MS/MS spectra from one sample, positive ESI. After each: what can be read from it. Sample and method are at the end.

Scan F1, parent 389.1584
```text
155.070/100 C8H11O3+
173.081/26 C8H13O4+
217.107/19 C10H17O5+
111.044/18 C6H7O2+
389.157/14 C21H25O7+ (precursor)
83.050/12 C5H7O+
127.076/7 C7H11O2+
371.148/7
129.055/6 C6H9O3+
371.186/4
345.157/3
113.060/3
343.154/3
261.133/3
325.143/3
83.086/3
101.060/3
137.060/2
```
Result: The ion is C21H25O7+. RT = 5.7 min

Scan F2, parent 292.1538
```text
292.154/100 C16H22NO4+ (precursor)
246.149/16 C15H20NO2+ loss of CH2O2
124.039/13 C6H6NO2+
138.055/10 C7H8NO2+
152.070/6 C8H10NO2+
123.117/3 C9H15+
274.144/2 C16H20NO3+ loss of H2O
190.086/1 C11H12NO2+
95.086/1 C7H11+
204.102/1 C12H14NO2+ loss of C4H8O2
109.102/1 C8H13+
112.040/1 C5H6NO2+
256.133/1 C16H18NO2+ loss of 2 H2O
150.055/1 C8H8NO2+
187.111/1 C13H15O+
164.070/1 C9H10NO2+
```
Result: Ion C16H22NO4+, likely [M+H]+ of C16H21NO4; structure open. RT = 5.8 min

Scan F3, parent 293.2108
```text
293.212/100 C18H29O3+ (precursor)
219.138/71 C14H19O2+ loss of C4H10O
275.201/54 C18H27O2+ loss of H2O
95.086/39 C7H11+
113.096/34 C7H13O+
237.148/31 C14H21O3+ loss of C4H8
99.044/27 C5H7O2+
81.070/26 C6H9+
135.081/24
199.148/23 C15H19+ loss of C3H10O3
175.112/22 C12H15O+
137.096/22 C9H13O+
119.086/21 C9H11+
159.117/21 C12H15+
147.117/20 C11H15+
133.101/20 C10H13+
201.127/19
107.086/19 C8H11+
```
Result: The ion is C18H29O3+. RT = 5.9 min

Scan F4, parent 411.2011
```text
165.091/100 C10H13O2+
125.060/56 C7H9O2+
375.180/52 C21H27O6+ loss of 2 H2O
139.075/43 C8H11O2+
137.096/43 C9H13O+
329.174/42 C20H25O4+ loss of CH6O4
175.112/40 C12H15O+
135.080/37
231.138/37 C15H19O2+
287.163/36
205.122/34 C13H17O2+
99.044/34 C5H7O2+
189.127/34 C13H17O+
161.132/32 C12H17+
109.065/31 C7H9O+
215.107/30 C14H15O2+
193.086/30 C11H13O3+
272.140/30 C17H20O3+•
```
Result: Ion C21H31O8+, likely [M+H]+ of C21H30O8; structure open. RT = 5.7 min

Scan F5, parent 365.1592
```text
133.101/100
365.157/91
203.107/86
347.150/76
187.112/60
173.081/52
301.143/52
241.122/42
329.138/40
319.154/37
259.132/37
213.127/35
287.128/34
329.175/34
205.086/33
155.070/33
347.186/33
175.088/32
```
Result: No annotation. RT = 5.6 min

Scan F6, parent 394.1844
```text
359.149/100 C20H23O6+ loss of H2O + NH3
377.159/88 C20H25O7+ loss of NH3
331.154/59
313.143/49 C19H21O4+ loss of CH7NO3
341.138/43 C20H21O5+ loss of 2 H2O + NH3
376.181/28
271.133/28 C17H19O3+
359.186/23
285.148/22 C18H21O3+
341.175/19
317.138/19 C18H21O5+ loss of C2H7NO2
295.133/18 C19H19O3+ loss of CH9NO4
299.128/17 C18H19O4+ loss of C2H9NO3
253.122/16 C17H17O2+
229.123/16 C15H17O2+
267.138/15 C18H19O2+
358.171/15
243.138/14 C16H19O2+
```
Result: Ion C20H28NO7+, likely [M+NH4]+ of C20H24O7; structure open. RT = 5.7 min

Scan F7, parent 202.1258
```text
202.126/100 C10H20NOS+ (precursor)
138.128/57 C9H16N+ (*CCCCCCCCC#N)
93.070/35 C7H9+
121.101/12 C9H13+ loss of CH7NOS
82.066/12 C5H8N+ (*CCCCC#N)
96.081/12 C6H10N+ (*CCCCCC#N)
79.055/10 C6H7+
95.086/8 C7H11+
81.070/7 C6H9+
97.102/3
174.091/2
110.097/2
84.081/2
91.055/2
109.101/1
```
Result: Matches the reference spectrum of 9-methanesulfinylnonanenitrile. Formula C10H19NOS, ion [M+H]+, structure CS(=O)CCCCCCCCC#N. Compound class: Sulfoxides. RT = 5.5 min

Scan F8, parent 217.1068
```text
155.070/100 C8H11O3+ loss of C2H6O2
217.107/43 C10H17O5+ (precursor)
111.044/21 C6H7O2+
83.050/16 C5H7O+
173.081/11 C8H13O4+ loss of C2H4O
129.055/10 C6H9O3+ loss of C4H8O2
127.076/8 C7H11O2+ loss of C3H6O3
199.096/5 C10H15O4+ loss of H2O
83.086/5 C6H11+
101.060/5 C5H9O2+
87.045/5 C4H7O2+
85.065/4 C5H9O+
89.024/4 C3H5O3+
111.081/3
171.117/3
113.060/3
159.117/3
175.112/2
```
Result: The ion is C10H17O5+. RT = 5.6 min

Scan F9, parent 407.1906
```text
155.070/100 C8H11O3+
217.107/93 C10H17O5+
389.183/35
173.081/34 C8H13O4+
111.044/18 C6H7O2+
345.155/12 C16H25O8+ loss of C2H6O2
83.050/10 C5H7O+
199.096/7 C10H15O4+
129.055/5 C6H9O3+
127.076/5 C7H11O2+
343.154/4
101.060/4
371.187/4
123.081/3
83.086/3
111.081/3
261.134/3
137.060/3
```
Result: Ion C18H31O10+, likely [M+H]+ of C18H30O10; structure open. Likely class: Carboxylic acids and derivatives. RT = 5.8 min

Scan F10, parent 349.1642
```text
303.159/100 C18H23O4+ loss of CH2O2
285.148/92 C18H21O3+ loss of CH2O2 + H2O
349.164/70 C19H25O6+ (precursor)
331.154/48 C19H23O5+ loss of H2O
219.101/43 C13H15O3+
313.144/25 C19H21O4+ loss of 2 H2O
243.138/22 C16H19O2+
267.138/18 C18H19O2+ loss of CH6O4
257.154/16 C17H21O2+ loss of C2H4O4
289.144/15 C17H21O4+ loss of C2H4O2
173.096/14 C12H13O+
225.127/13 C16H17O+
239.143/13 C17H19O+
271.133/12 C17H19O3+ loss of C2H6O3
161.096/11 C11H13O+
197.133/11 C15H17+
331.192/11
159.080/11 C11H11O+
```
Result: The ion is C19H25O6+. RT = 5.7 min

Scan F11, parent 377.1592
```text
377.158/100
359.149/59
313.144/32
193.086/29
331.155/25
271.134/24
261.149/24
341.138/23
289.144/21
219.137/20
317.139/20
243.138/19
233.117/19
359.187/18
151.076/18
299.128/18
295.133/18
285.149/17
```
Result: Unassigned. RT = 5.8 min

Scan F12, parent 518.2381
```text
397.201/100 C24H29O5+
483.202/36 C27H31O8+ loss of H2O + NH3
501.212/35 C27H33O9+ loss of NH3
379.190/26 C24H27O4+
351.194/7
333.185/4
89.060/3
361.179/3
133.086/3
103.040/3
305.188/2
```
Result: Ion C27H36NO9+, likely [M+NH4]+ of C27H32O9; structure open. RT = 5.7 min

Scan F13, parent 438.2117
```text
403.176/100 C22H27O7+ loss of H2O + NH3
357.170/58 C21H25O5+ loss of CH7NO3
385.164/51
421.191/51
375.183/46
385.202/44
339.158/32
375.138/29
367.151/25
403.136/24
403.215/23
343.154/22 C20H23O5+ loss of C2H9NO3
438.217/21 C22H32NO8+ (precursor)
357.132/20
297.148/20 C19H21O3+
315.158/20
421.143/20
367.194/18
```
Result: Ion C22H32NO8+, likely [M+NH4]+ of C22H28O8; structure open. RT = 6.0 min

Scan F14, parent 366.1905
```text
349.164/100 C19H25O6+ loss of NH3
303.159/85 C18H23O4+ loss of CH5NO2
285.148/42 C18H21O3+ loss of CH7NO3
331.154/36
219.102/27 C13H15O3+
313.144/13 C19H21O4+ loss of 2 H2O + NH3
243.138/8 C16H19O2+
267.138/6 C18H19O2+ loss of CH9NO4
289.143/6 C17H21O4+ loss of C2H7NO2
349.129/5
257.153/5 C17H21O2+
231.101/5 C14H15O3+
173.096/4 C12H13O+
239.142/4
287.164/4
331.118/4
225.128/4
191.107/4
```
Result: Ion C19H28NO6+, likely [M+NH4]+ of C19H24O6; structure open. RT = 5.7 min

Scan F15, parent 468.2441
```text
217.107/100 C10H17O5+
155.070/79 C8H11O3+
173.081/58 C8H13O4+
433.207/29 C20H33O10+ loss of H2O + NH3
261.133/23 C12H21O6+
111.044/17 C6H7O2+
389.181/13 C18H29O9+ loss of C2H9NO2
345.156/12
415.175/11
387.183/11
83.050/7 C5H7O+
405.198/7
369.170/7
129.055/6 C6H9O3+
451.206/5
199.097/5 C10H15O4+
135.081/5
387.141/5
```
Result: Ion C20H38NO11+, likely [M+NH4]+ of C20H34O11; structure open. Likely class: Carboxylic acids and derivatives. RT = 6.0 min.
Ranked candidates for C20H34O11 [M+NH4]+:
O=C(O)CCCCC(=O)OCCOCCOCCOCCOC(=O)CCCCC(=O)O: 7%
O=C(CCCCC(=O)OCCOCCOC(=O)CCCCC(=O)OCCO)OCCO (in silico): 5%
none of these: 88%

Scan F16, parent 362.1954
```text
327.159/100 C20H23O4+ loss of H2O + NH3
345.170/66 C20H25O5+ loss of NH3
163.112/53 C11H15O+
239.143/31 C17H19O+
344.187/29 C20H26NO4+ loss of H2O
299.163/25
267.138/19 C18H19O2+ loss of C2H9NO3
309.149/18 C20H21O3+ loss of 2 H2O + NH3
199.112/17 C14H15O+
281.154/17 C19H21O2+ loss of CH7NO3
362.198/15 C20H28NO5+ (precursor)
211.148/12 C16H19+
253.159/11 C18H21O+
285.148/11
257.154/10 C17H21O2+
159.117/10 C12H15+
241.159/9 C17H21O+
344.150/9
```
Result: The ion is C20H28NO5+. RT = 5.6 min

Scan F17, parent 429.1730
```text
429.174/100 C18H30NaO10+ (precursor)
257.099/39 C10H18NaO6+
283.115/12 C12H20NaO6+
173.081/4 C8H13O4+
394.153/3
155.071/3 C8H11O3+
411.184/3
411.134/2
119.086/2 C9H11+
123.081/2 C8H11O+
107.086/2 C8H11+
135.081/2
161.097/2 C11H13O+
173.097/2 C12H13O+
83.050/2 C5H7O+
163.075/2 C10H11O2+
177.091/2
393.171/2
```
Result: Ion C18H30NaO10+, likely [M+Na]+ of C18H30O10; structure open. Likely class: Carboxylic acids and derivatives. Another ion of the same compound would help confirm this. RT = 5.9 min

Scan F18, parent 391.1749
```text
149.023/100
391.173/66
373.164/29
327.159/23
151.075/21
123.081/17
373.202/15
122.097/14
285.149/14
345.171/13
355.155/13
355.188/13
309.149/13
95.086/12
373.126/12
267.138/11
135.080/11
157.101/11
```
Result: Not annotated. RT = 6.0 min

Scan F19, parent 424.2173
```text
217.107/100 C10H17O5+
155.070/63 C8H11O3+
389.180/34 C18H29O9+ loss of H2O + NH3
173.081/28 C8H13O4+
345.154/14 C16H25O8+ loss of C2H9NO2
111.044/10 C6H7O2+
199.096/5 C10H15O4+
83.050/4 C5H7O+
83.086/3
129.055/3
127.075/2
```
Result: Ion C18H34NO10+, likely [M+NH4]+ of C18H30O10; structure open. Likely class: Carboxylic acids and derivatives. RT = 5.8 min.
Ranked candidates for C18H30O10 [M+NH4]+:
O=C(CCCCC(=O)OCCOC(=O)CCCCC(=O)OCCO)OCCO: 47%
O=C(O)CCCCC(=O)OCCOCCOCCOC(=O)CCCCC(=O)O: 6%
none of these: 47%

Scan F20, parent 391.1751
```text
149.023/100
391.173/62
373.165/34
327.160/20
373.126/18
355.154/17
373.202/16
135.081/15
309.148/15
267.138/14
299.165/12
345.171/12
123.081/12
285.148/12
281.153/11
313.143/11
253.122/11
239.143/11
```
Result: Unknown. RT = 5.6 min

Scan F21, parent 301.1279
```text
173.081/100 C8H13O4+
155.070/21 C8H11O3+
111.044/16 C6H7O2+
101.060/9 C5H9O2+
129.055/8 C6H9O3+
83.050/6 C5H7O+
```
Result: Ion C14H21O7+, likely [M+H]+ of C14H20O7; structure open. RT = 5.5 min

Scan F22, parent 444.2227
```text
349.165/100 C19H25O6+ loss of C2H9NO3
409.187/45 C21H29O8+ loss of H2O + NH3
303.159/18 C18H23O4+
321.169/17
285.148/16 C18H21O3+
99.044/16 C5H7O2+
245.117/13
331.154/12 C19H23O5+
207.102/10 C12H15O3+
179.106/10 C11H15O2+
249.112/8 C14H17O4+
225.110/7
257.154/7
391.178/6
135.081/6
191.106/6 C12H15O2+
97.065/5 C6H9O+
287.163/5
```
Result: Ion C21H34NO9+, likely [M+NH4]+ of C21H30O9; structure open. RT = 6.0 min

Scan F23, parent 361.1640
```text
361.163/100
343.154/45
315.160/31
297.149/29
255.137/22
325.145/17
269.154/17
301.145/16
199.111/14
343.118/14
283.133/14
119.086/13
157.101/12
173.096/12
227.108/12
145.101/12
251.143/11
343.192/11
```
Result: Unassigned. RT = 5.8 min

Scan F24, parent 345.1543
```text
155.070/100 C8H11O3+
173.081/68 C8H13O4+
345.156/37 C16H25O8+ (precursor)
217.107/27 C10H17O5+
111.044/24 C6H7O2+
83.050/14 C5H7O+
129.055/9 C6H9O3+
101.060/7 C5H9O2+
127.076/7 C7H11O2+
327.160/6
299.165/6
327.123/5
281.154/4
113.060/4
239.142/3
285.148/3
239.106/3
281.118/3
```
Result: The ion is C16H25O8+. RT = 5.7 min

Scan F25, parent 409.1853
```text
177.127/100 C12H17O+
193.086/29 C11H13O3+
391.176/28 C21H27O7+ loss of H2O
89.060/25 C4H9O2+
231.138/23 C15H19O2+
285.149/23 C18H21O3+
249.111/22
275.128/21 C16H19O4+
373.162/21
229.122/21 C15H17O2+
125.060/20 C7H9O2+
277.143/20
135.081/19
203.107/18 C13H15O2+
303.160/17 C18H23O4+
137.096/17 C9H13O+
165.091/17 C10H13O2+
247.132/17
```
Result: Ion C21H29O8+, likely [M+H]+ of C21H28O8; structure open. RT = 5.6 min

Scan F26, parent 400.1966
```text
365.159/100 C19H25O7+ loss of H2O + NH3
347.149/67 C19H23O6+ loss of 2 H2O + NH3
319.155/57 C18H23O5+ loss of CH7NO3
337.165/40 C18H25O6+ loss of CH5NO2
301.144/37 C18H21O4+ loss of CH9NO4
365.122/34
383.174/30
305.139/25 C17H21O5+ loss of C2H9NO3
111.081/24 C7H11O+
347.186/22
273.149/21 C17H21O3+
383.124/21
231.138/20 C15H19O2+
337.128/20
382.172/19
329.138/19 C19H21O5+ loss of H9NO3
319.118/18 C17H19O6+ loss of C2H11NO2
171.117/18 C13H15+
```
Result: Ion C19H30NO8+, likely [M+NH4]+ of C19H26O8; structure open. RT = 5.5 min

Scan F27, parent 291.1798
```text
147.065/100 C6H11O4+
129.055/89 C6H9O3+
111.044/54 C6H7O2+
101.060/53 C5H9O2+
83.050/9 C5H7O+
201.112/5 C10H17O4+ loss of C4H10O2
273.147/4
291.178/3 C14H27O6+ (precursor)
245.116/3
157.101/3
273.112/3
145.101/3
245.155/2
171.117/2
227.142/2
111.081/2
203.107/2
189.127/2
```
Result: Ion C14H27O6+, likely [M+H]+ of C14H26O6; structure open. Likely class: Fatty Acyls. RT = 5.5 min

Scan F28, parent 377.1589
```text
377.158/100 C20H25O7+ (precursor)
359.149/42 C20H23O6+ loss of H2O
313.144/28 C19H21O4+ loss of CH2O2 + H2O
331.155/23 C19H23O5+ loss of CH2O2
341.138/21 C20H21O5+ loss of 2 H2O
285.149/17 C18H21O3+ loss of C2H4O4
341.175/16
271.133/16 C17H19O3+
359.186/16
225.127/16 C16H17O+
299.128/16 C18H19O4+ loss of C2H6O3
253.123/14 C17H17O2+
295.133/14 C19H19O3+ loss of CH6O4
243.138/13 C16H19O2+
267.138/13 C18H19O2+
229.122/12 C15H17O2+
199.112/11 C14H15O+
317.138/11 C18H21O5+ loss of C2H4O2
```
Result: The ion is C20H25O7+. RT = 5.5 min

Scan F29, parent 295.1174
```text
107.086/100 C8H11+
221.117/76 C13H17O3+ loss of C2H2O3
135.081/73
153.091/54 C9H13O2+
203.107/50 C13H15O2+ loss of C2H4O4
205.122/45 C13H17O2+ loss of C2H2O4
135.117/36 C10H15+
163.075/29 C10H11O2+
93.070/24 C7H9+
177.127/21 C12H17O+
249.112/20
231.102/18 C14H15O3+ loss of CH2O2 + H2O
125.096/17 C8H13O+
109.102/16 C8H13+
175.112/16 C12H15O+
185.096/14 C13H13O+
159.117/14 C12H15+
157.101/14 C12H13+
```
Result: Ion C15H19O6+, likely [M+H]+ of C15H18O6; structure open. RT = 5.7 min

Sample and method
Source given for the study: environmental samples
Mass spectrometer: Q Exactive
Preparation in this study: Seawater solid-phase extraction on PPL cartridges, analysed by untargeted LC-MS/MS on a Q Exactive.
Material: coastal sea water DOM
Extract: PPL solid-phase extraction
Data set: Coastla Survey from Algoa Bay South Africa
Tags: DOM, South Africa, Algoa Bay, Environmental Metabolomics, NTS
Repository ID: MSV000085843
